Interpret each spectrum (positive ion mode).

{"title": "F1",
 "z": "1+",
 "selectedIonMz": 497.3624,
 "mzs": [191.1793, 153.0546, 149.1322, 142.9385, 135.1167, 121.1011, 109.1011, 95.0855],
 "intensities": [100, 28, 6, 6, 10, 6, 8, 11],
 "annotation": ["C14H23+", "C8H9O3+", "", "", "", "", "C8H13+", "C7H11+"]}
-> Ion formula C32H49O4+; adduct and structure open. (p = 0.99). RT = 339 s

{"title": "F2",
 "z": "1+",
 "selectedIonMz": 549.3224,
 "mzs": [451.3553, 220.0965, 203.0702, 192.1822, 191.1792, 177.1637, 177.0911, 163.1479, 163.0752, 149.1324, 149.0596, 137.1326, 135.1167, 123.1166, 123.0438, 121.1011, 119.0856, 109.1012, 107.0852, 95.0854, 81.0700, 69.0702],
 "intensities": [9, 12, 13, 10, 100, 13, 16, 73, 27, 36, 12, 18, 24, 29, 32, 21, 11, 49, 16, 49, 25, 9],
 "annotation": ["C31H47O2+", "", "C12H11O3+", "", "C14H23+", "C13H21+", "C11H13O2+", "C12H19+", "C10H11O2+", "", "C9H9O2+", "C10H17+", "", "", "C7H7O2+", "", "C9H11+", "C8H13+", "C8H11+", "C7H11+", "C6H9+", "C5H9+"]}
-> C31H49O6S+; most likely C31H48O6S as [M+H]+. No structure assigned. Class: Prenol lipids. (p = 0.92). RT = 319 s

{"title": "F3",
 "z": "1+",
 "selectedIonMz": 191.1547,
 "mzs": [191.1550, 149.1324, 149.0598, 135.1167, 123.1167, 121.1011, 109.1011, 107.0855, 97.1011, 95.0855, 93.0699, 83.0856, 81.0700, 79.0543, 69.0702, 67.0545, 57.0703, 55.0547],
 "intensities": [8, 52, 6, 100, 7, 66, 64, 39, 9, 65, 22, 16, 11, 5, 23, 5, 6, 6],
 "annotation": ["precursor", "", "", "", "", "", "C8H13+", "C8H11+", "C7H13+", "C7H11+", "C7H9+", "C6H11+", "C6H9+", "C6H7+", "C5H9+", "C5H7+", "C4H9+", "C4H7+"]}
-> Ion formula C12H19N2+; adduct and structure open. (p = 0.99). RT = 323 s

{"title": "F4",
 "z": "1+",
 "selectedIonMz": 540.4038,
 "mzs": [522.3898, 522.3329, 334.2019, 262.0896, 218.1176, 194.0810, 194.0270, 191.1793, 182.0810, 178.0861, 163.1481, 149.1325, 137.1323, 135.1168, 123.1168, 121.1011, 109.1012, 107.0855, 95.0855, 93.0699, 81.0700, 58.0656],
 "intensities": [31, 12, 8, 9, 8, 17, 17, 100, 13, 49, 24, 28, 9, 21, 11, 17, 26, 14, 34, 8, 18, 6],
 "annotation": ["", "", "C19H28NO4+", "", "C13H16NO2+", "C10H12NO3+", "", "C14H23+", "C9H12NO3+", "C10H12NO2+", "C12H19+", "", "C10H17+", "", "", "", "C8H13+", "C8H11+", "C7H11+", "C7H9+", "C6H9+", "C3H8N+"]}
-> Precursor ion composition C34H54NO4+; no structure assigned. RT = 331 s

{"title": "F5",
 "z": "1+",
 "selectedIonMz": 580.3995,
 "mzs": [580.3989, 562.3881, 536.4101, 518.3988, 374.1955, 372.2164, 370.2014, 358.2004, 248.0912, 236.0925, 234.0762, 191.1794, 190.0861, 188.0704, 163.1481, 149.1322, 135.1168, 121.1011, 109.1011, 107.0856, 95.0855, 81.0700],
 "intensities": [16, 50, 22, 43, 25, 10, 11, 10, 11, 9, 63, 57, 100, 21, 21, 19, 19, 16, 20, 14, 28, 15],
 "annotation": ["precursor", "C36H52NO4+", "C35H54NO3+", "C35H52NO2+", "C21H28NO5+", "C22H30NO4+", "C22H28NO4+", "C21H28NO4+", "C13H14NO4+", "C12H14NO4+", "C12H12NO4+", "C14H23+", "C11H12NO2+", "C11H10NO2+", "C12H19+", "", "", "", "C8H13+", "C8H11+", "C7H11+", "C6H9+"]}
-> Best ion formula, uncertain: C36H54NO5+. (p = 0.70). RT = 329 s

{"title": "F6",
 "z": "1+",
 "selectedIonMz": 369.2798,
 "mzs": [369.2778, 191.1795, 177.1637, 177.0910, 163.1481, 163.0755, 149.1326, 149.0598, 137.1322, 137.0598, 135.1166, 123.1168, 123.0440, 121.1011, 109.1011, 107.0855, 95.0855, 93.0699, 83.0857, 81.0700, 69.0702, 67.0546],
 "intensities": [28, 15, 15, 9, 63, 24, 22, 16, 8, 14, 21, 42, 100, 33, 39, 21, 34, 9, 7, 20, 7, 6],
 "annotation": ["precursor", "C14H23+", "C13H21+", "C11H13O2+", "C12H19+", "C10H11O2+", "", "C9H9O2+", "C10H17+", "C8H9O2+", "", "", "C7H7O2+", "", "C8H13+", "C8H11+", "C7H11+", "C7H9+", "C6H11+", "C6H9+", "C5H9+", "C5H7+"]}
-> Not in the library, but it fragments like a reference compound (CC(C)=CCCC(C)=CCCC(C)=CCC=C(C)CCc1cc(O)ccc1O) offset by -14.0157 = -CH2. Likely C25H36O2, observed as [M+H]+. Most simply one CH2 fewer (demethylated form or lower homolog), position undetermined. The formula is firmer than the structure. RT = 318 s

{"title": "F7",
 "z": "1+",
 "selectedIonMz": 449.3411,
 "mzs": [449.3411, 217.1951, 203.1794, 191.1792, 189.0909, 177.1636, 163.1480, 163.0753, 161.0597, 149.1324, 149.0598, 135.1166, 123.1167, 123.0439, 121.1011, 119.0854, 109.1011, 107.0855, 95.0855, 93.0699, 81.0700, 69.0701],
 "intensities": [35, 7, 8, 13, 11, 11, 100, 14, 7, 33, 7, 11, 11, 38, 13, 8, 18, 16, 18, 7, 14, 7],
 "annotation": ["precursor", "C16H25+", "C15H23+", "C14H23+", "C12H13O2+", "C13H21+", "C12H19+", "C10H11O2+", "C10H9O2+", "", "C9H9O2+", "", "", "C7H7O2+", "", "C9H11+", "C8H13+", "C8H11+", "C7H11+", "C7H9+", "C6H9+", "C5H9+"]}
-> Best ion formula, uncertain: C31H45O2+. Class: Prenol lipids. (p = 0.89). RT = 325 s

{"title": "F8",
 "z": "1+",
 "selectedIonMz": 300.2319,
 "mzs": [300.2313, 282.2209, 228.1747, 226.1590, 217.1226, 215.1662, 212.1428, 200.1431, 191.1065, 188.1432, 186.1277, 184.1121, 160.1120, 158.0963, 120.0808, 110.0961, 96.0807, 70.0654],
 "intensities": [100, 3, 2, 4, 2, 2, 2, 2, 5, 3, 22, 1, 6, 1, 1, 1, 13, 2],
 "annotation": ["precursor", "C20H28N+", "C16H22N+", "C16H20N+", "", "", "C15H18N+", "C14H18N+", "", "C13H18N+", "C13H16N+", "C13H14N+", "C11H14N+", "C11H12N+", "C8H10N+", "C7H12N+", "C6H10N+", "C4H8N+"]}
-> Ion formula C20H30NO+; adduct and structure open. (p = 0.98). RT = 334 s

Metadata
Source given for the study: environmental samples
Instrument: Q Exactive
Preparation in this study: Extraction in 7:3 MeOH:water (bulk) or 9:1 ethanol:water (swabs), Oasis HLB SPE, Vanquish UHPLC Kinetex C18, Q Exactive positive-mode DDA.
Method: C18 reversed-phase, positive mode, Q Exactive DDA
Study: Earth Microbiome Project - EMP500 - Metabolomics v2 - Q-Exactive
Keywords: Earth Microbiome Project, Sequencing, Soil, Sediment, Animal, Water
